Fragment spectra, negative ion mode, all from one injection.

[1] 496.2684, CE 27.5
high (above 30% of base peak): 152.9958 [C3H6O5P-] 78.9590 [O3P-] | mid (5-30%): 496.2688 [precursor] 409.2361 [C19H38O7P- (loss of C3H5NO2)] | low (below 5%): 433.2381 255.2332 [C16H31O2-] 171.0066 96.9694 [H2O4P-]
Annotation: C22H44NO9P, seen as [M-H]-: LPS 16:0.

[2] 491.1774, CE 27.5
high (above 30% of base peak): 491.1755 [precursor] 431.1561 [C19H27O11- (loss of C2H4O2)] 197.0454 [C9H9O5-] 179.0351 [C9H7O4-] 101.0242 [C4H5O3-] 99.0088 [C4H3O3-] 89.0243 [C3H5O3-] 72.9930 [C2HO3-] 71.0138 [C3H3O2-] 59.0138 [C2H3O2-] | mid (5-30%): 255.0662 [C15H11O4-] 135.0453 [C8H7O2-] 119.0352 [C4H7O4-] 113.0243 [C5H5O3-]
Annotation: Composition C21H31O13-; not identified further.

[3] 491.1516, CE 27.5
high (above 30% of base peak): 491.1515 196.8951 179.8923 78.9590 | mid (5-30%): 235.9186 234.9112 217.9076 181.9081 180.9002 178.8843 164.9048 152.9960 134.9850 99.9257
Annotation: Not annotated.

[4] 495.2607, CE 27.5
high (above 30% of base peak): 495.2606 [precursor] 85.0294 [C4H5O2-] 75.0086 [C2H3O3-] | mid (5-30%): 113.0243 [C5H5O3-] 71.0137 [C3H3O2-] 57.0345 [C3H5O-] | low (below 5%): 244.0765 129.0197 99.0086 [C4H3O3-] 95.0139 [C5H3O2-] 83.0140 [C4H3O2-] 78.9589 72.9932 59.0138 [C2H3O2-]
Annotation: C26H39O9-; most likely C26H40O9 as [M-H]-. No structure assigned.
Structure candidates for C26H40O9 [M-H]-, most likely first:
- 0.10 O=C(O)CCCC=CCC=CCC=CCC=CCCCCCOC1OC(C(=O)O)C(O)C(O)C1O
- 0.90 not listed

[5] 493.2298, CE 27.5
high (above 30% of base peak): 493.2311 [precursor] 433.2045 113.0244 [C5H5O3-] 101.0244 [C4H5O3-] 89.0244 [C3H5O3-] 71.0138 [C3H3O2-] 59.0138 [C2H3O2-] | mid (5-30%): 331.1769 [C16H27O7- (loss of C6H10O5)] 161.0820 [C7H13O4-] 161.0459 [C6H9O5-] 131.0348 [C5H7O4-] 119.0348 [C4H7O4-] 85.0295 [C4H5O2-] 73.0294 [C3H5O2-]
Annotation: Composition C22H37O12-; not identified further.

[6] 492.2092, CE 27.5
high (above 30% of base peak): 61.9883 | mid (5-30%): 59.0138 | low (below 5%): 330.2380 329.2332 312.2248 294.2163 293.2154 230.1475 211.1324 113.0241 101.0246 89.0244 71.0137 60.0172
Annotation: No annotation.

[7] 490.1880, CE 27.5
high (above 30% of base peak): 490.1914 [precursor] 472.1765 [C28H26NO6- (loss of H2O)] 460.1765 [C27H26NO6- (loss of CH2O)] 327.1239 [C19H19O5- (loss of C9H9NO2)] 312.1008 [C18H16O5-•] 309.1134 [C19H17O4- (loss of C9H11NO3)] 297.1131 [C18H17O4- (loss of C10H11NO3)] 297.0771 [C17H13O5- (loss of C11H15NO2)] 294.0903 [C18H14O4-•] 282.0896 [C17H14O4-•] 279.0667 [C17H11O4-] | mid (5-30%): 269.0820 [C16H13O4-] 267.0660 [C16H11O4-] 190.0638 [C11H10O3-•]
Annotation: Tentative composition C28H28NO7-.

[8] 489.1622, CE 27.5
high (above 30% of base peak): 327.1092 [C15H19O8- (loss of C6H10O5)] 207.0665 [C11H11O4-] 165.0556 [C9H9O3-] | mid (5-30%): 489.1659 [precursor] 429.1420 [C19H25O11- (loss of C2H4O2)] 369.1193 [C17H21O9- (loss of C4H8O4)] 181.0508 [C9H9O4-] 179.0713 [C10H11O3-] 166.0273 [C8H6O4-•] 113.0244 [C5H5O3-] 101.0243 [C4H5O3-] 83.0138 [C4H3O2-] 73.0294 [C3H5O2-] 59.0136 [C2H3O2-]
Annotation: C21H29O13-; most likely C21H30O13 as [M-H]-. No structure assigned.

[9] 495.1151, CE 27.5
high (above 30% of base peak): 495.1150 [precursor] 333.0617 [C16H13O8- (loss of C6H10O5)] 197.0456 [C9H9O5-] 179.0350 [C9H7O4-] 72.9930 [C2HO3-] | mid (5-30%): 359.0986 [C15H19O10- (loss of C7H4O3)] 135.0453 [C8H7O2-] 123.0452 [C7H7O2-] | low (below 5%): 429.9118 271.0609 243.0666 206.8515 153.0193 89.0247
Annotation: C22H23O13-; most likely C22H24O13 as [M-H]-. No structure assigned.

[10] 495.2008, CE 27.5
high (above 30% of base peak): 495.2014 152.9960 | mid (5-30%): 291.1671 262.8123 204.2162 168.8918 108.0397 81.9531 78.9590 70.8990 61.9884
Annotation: No confident match or formula.

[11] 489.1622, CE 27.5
high (above 30% of base peak): 327.1092 [C15H19O8- (loss of C6H10O5)] 207.0665 [C11H11O4-] 165.0556 [C9H9O3-] | mid (5-30%): 489.1659 [precursor] 429.1420 [C19H25O11- (loss of C2H4O2)] 369.1193 [C17H21O9- (loss of C4H8O4)] 181.0508 [C9H9O4-] 179.0713 [C10H11O3-] 166.0273 [C8H6O4-•] 113.0244 [C5H5O3-] 101.0243 [C4H5O3-] 83.0138 [C4H3O2-] 73.0294 [C3H5O2-] 59.0136 [C2H3O2-]
Annotation: C21H29O13-; most likely C21H30O13 as [M-H]-. No structure assigned.

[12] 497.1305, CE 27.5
high (above 30% of base peak): 497.1309 [precursor] 179.0350 [C9H7O4-] 135.0452 [C8H7O2-] | mid (5-30%): 335.0779 [C16H15O8- (loss of C6H10O5)] 161.0245 [C9H5O3-] 137.0247 [C7H5O3-] | low (below 5%): 437.2026 111.0450 101.0245 94.9807 93.0346 71.0139 59.0136
Annotation: C22H25O13-; most likely C22H26O13 as [M-H]-. No structure assigned.

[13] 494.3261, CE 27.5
high (above 30% of base peak): 494.3260 [precursor] 269.2488 [C17H33O2-] | mid (5-30%): 224.0694 [C7H15NO5P-] 78.9590 [O3P-] | low (below 5%): 242.0795 168.0433 152.9960
Annotation: C24H49NO7P-; most likely C24H50NO7P as [M-H]-. No structure assigned.

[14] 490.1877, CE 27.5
high (above 30% of base peak): 472.1769 [C28H26NO6- (loss of H2O)] 460.1772 [C27H26NO6- (loss of CH2O)] 442.1302 [C26H20NO6- (loss of C2H8O)] | mid (5-30%): 490.1874 [precursor] 457.1532 [C27H23NO6-•] 445.1571 430.1295 [C25H20NO6- (loss of C3H8O)] 414.1347 [C25H20NO5- (loss of C3H8O2)] 338.1040 [C19H16NO5- (loss of C9H12O2)] 312.1251 [C18H18NO4- (loss of C10H10O3)] 297.1126 [C18H17O4- (loss of C10H11NO3)] 296.1061 282.0916 [C20H12NO-] 267.0661 [C16H11O4-]
Annotation: Composition C28H28NO7-; not identified further.

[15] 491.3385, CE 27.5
high (above 30% of base peak): 491.3391 [precursor] 277.2171 [C18H29O2-] 213.1130 [C11H17O4-] | mid (5-30%): 433.2643 291.2328 [C19H31O2-] 231.1239 [C11H19O5-] 169.1230 [C10H17O2-] 151.1130 [C10H15O-] 139.1129 [C9H15O-] 125.0971 [C8H13O-] 87.0086 [C3H3O3-] 75.0086 [C2H3O3-] 73.0294 [C3H5O2-] | low (below 5%): 335.2206
Annotation: Tentative composition C29H47O6-.

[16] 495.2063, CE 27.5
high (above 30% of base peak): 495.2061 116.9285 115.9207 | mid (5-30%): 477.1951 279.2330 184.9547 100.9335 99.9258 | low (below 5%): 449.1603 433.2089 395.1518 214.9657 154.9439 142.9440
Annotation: No confident match or formula.

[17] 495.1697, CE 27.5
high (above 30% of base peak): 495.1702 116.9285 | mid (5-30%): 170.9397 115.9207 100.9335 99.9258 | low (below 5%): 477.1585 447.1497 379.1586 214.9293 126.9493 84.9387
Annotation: No confident match or formula.

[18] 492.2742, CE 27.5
high (above 30% of base peak): 492.2737 [precursor] 171.0064 [C3H8O6P-] 78.9590 [O3P-] | mid (5-30%): 418.2375 [C20H37NO6P- (loss of C3H6O2)] 152.9959 [C3H6O5P-] 96.9696 [H2O4P-] | low (below 5%): 327.2153 320.9697 194.0392 61.9884 61.0428
Annotation: C23H43NO8P-; most likely C23H44NO8P as [M-H]-. No structure assigned. Class: Glycerophospholipids.

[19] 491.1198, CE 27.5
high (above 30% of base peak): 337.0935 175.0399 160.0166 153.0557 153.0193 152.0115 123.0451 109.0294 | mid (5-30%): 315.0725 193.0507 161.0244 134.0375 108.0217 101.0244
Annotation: Unassigned.

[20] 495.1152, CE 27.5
high (above 30% of base peak): 495.1153 [precursor] 197.0458 [C9H9O5-] 179.0351 [C9H7O4-] 72.9931 [C2HO3-] | mid (5-30%): 359.0983 [C15H19O10- (loss of C7H4O3)] 151.0403 [C8H7O3-] 137.0245 [C7H5O3-] 136.0167 [C7H4O3-•] 135.0453 [C8H7O2-] 123.0452 [C7H7O2-] | low (below 5%): 258.0533 195.0300 71.0139 59.0137
Annotation: C22H23O13-; most likely C22H24O13 as [M-H]-. No structure assigned.

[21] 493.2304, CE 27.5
high (above 30% of base peak): 493.2298 [precursor] 101.0244 [C4H5O3-] 71.0138 [C3H3O2-] 59.0138 [C2H3O2-] | mid (5-30%): 377.1454 [C16H25O10- (loss of C6H12O2)] 331.1764 [C16H27O7- (loss of C6H10O5)] 161.0453 [C6H9O5-] 131.0350 [C5H7O4-] 119.0349 [C4H7O4-] 113.0244 [C5H5O3-] 99.0087 [C4H3O3-] 89.0244 [C3H5O3-] 85.0295 [C4H5O2-] 73.0295 [C3H5O2-]
Annotation: Composition C22H37O12-; not identified further.

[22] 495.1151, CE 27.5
high (above 30% of base peak): 495.1151 [precursor] 333.0620 [C16H13O8- (loss of C6H10O5)] 197.0457 [C9H9O5-] 179.0351 [C9H7O4-] 72.9931 [C2HO3-] | mid (5-30%): 135.0452 [C8H7O2-] | low (below 5%): 461.7365 359.0983 333.0226 216.2575 123.0451 116.1064 111.8562 109.0297
Annotation: C22H23O13-; most likely C22H24O13 as [M-H]-. No structure assigned.

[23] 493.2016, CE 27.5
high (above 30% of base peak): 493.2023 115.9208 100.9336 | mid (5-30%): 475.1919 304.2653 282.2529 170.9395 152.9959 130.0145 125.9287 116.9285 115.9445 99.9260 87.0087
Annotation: No confident match or formula.

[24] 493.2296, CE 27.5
high (above 30% of base peak): 447.2244 [C21H35O10- (loss of CH2O2)] 71.0138 [C3H3O2-] | mid (5-30%): 315.1821 [C16H27O6- (loss of C6H10O6)] 161.0455 [C6H9O5-] 113.0246 [C5H5O3-] 101.0244 [C4H5O3-] 89.0242 [C3H5O3-] 85.0296 [C4H5O2-] 73.0294 [C3H5O2-] 59.0138 [C2H3O2-] | low (below 5%): 493.2274 [precursor] 159.0305 119.0345 99.0087 [C4H3O3-]
Annotation: Composition C22H37O12-; not identified further. Class: Prenol lipids.

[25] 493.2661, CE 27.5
high (above 30% of base peak): 433.2446 [C21H37O9- (loss of C2H4O2)] 59.0138 [C2H3O2-] | mid (5-30%): 161.0452 [C6H9O5-] 119.0348 [C4H7O4-] 113.0244 [C5H5O3-] 101.0244 [C4H5O3-] 89.0243 [C3H5O3-] 85.0294 [C4H5O2-] 74.9909 71.0138 [C3H3O2-] | low (below 5%): 136.9913 87.0450 [C4H7O2-] 83.0139 [C4H3O2-] 73.0292 [C3H5O2-]
Annotation: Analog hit: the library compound | CC(C)CCC1(O)C(=O)C(C)(C)C(OC2OC(CO)C(O)C(O)C2O)C(C)(C)C1O | [M+HCOO]- | delta +14.0157 | +CH2. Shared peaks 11, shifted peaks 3. Formula C22H40O9, [M+HCOO]-. Most simply one more CH2 (methylated form or homolog), position undetermined. The scaffold is a hypothesis.

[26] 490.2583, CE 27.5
high (above 30% of base peak): 490.2585 [precursor] 171.0065 [C3H8O6P-] 152.9958 [C3H6O5P-] 78.9591 [O3P-] | mid (5-30%): 96.9694 [H2O4P-] | low (below 5%): 484.4960 416.2218 293.2120 191.1387 169.8803 146.9335 97.8614 61.9883 59.0136
Annotation: C23H41NO8P-; most likely C23H42NO8P as [M-H]-. No structure assigned.

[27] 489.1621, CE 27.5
high (above 30% of base peak): 327.1092 [C15H19O8- (loss of C6H10O5)] 207.0663 [C11H11O4-] 165.0556 [C9H9O3-] | mid (5-30%): 429.1423 [C19H25O11- (loss of C2H4O2)] 369.1194 [C17H21O9- (loss of C4H8O4)] 179.0711 [C10H11O3-] 101.0243 [C4H5O3-] 83.0139 [C4H3O2-] 73.0294 [C3H5O2-] 71.0138 [C3H3O2-] 59.0138 [C2H3O2-] | low (below 5%): 189.0554 113.0244 89.0244
Annotation: C21H29O13-; most likely C21H30O13 as [M-H]-. No structure assigned.

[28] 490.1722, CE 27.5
high (above 30% of base peak): 133.0143 [C4H5O5-] 115.0037 [C4H3O4-] | mid (5-30%): 71.0139 [C3H3O2-] | low (below 5%): 356.1514 341.1269 328.1539 326.1034 320.3535 228.1879 226.9657 191.0571 151.0399 72.9929
Annotation: Formula C24H29NO10 ([M-H]-), rings plus double bonds: 11. No structure assigned.

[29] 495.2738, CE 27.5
high (above 30% of base peak): 495.2739 [precursor] 152.9959 [C3H6O5P-] | mid (5-30%): 267.2332 [C17H31O2-] 245.0433 [C6H14O8P-] 171.0066 [C3H8O6P-] 78.9591 [O3P-] | low (below 5%): 441.7943 409.2356 381.7999 358.1659 281.2479 227.0322 [C6H12O7P-] 96.9695
Annotation: [M-H]- of LPG 17:1, C23H45O9P (rule-based lipid annotation).

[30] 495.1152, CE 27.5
high (above 30% of base peak): 495.1153 [precursor] 197.0458 [C9H9O5-] 179.0351 [C9H7O4-] 72.9931 [C2HO3-] | mid (5-30%): 359.0983 [C15H19O10- (loss of C7H4O3)] 151.0403 [C8H7O3-] 137.0245 [C7H5O3-] 136.0167 [C7H4O3-•] 135.0453 [C8H7O2-] 123.0452 [C7H7O2-] | low (below 5%): 258.0533 195.0300 71.0139 59.0137
Annotation: C22H23O13-; most likely C22H24O13 as [M-H]-. No structure assigned.

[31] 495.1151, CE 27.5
high (above 30% of base peak): 495.1154 [precursor] 197.0457 [C9H9O5-] 179.0350 [C9H7O4-] 72.9930 [C2HO3-] | mid (5-30%): 359.0993 [C15H19O10- (loss of C7H4O3)] 151.0397 [C8H7O3-] 137.0246 [C7H5O3-] 136.0165 [C7H4O3-•] 135.0453 [C8H7O2-] 123.0451 [C7H7O2-] | low (below 5%): 487.5813 363.7604 180.0705 77.0042
Annotation: C22H23O13-; most likely C22H24O13 as [M-H]-. No structure assigned.

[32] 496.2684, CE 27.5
high (above 30% of base peak): 152.9958 [C3H6O5P-] 78.9590 [O3P-] | mid (5-30%): 496.2689 [precursor] 409.2365 [C19H38O7P- (loss of C3H5NO2)] | low (below 5%): 433.2354 255.2328 [C16H31O2-] 171.0071 150.9796 96.9692 [H2O4P-]
Annotation: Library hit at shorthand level: LPS 16:0 | C22H44NO9P | [M-H]-.

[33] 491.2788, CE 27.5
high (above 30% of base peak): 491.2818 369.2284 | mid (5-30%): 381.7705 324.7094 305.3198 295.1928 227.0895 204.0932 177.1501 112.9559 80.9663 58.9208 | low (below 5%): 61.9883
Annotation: No confident match or formula.

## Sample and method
Organism listed for the study: Coptis chinensis
Instrument: Q Exactive
Project: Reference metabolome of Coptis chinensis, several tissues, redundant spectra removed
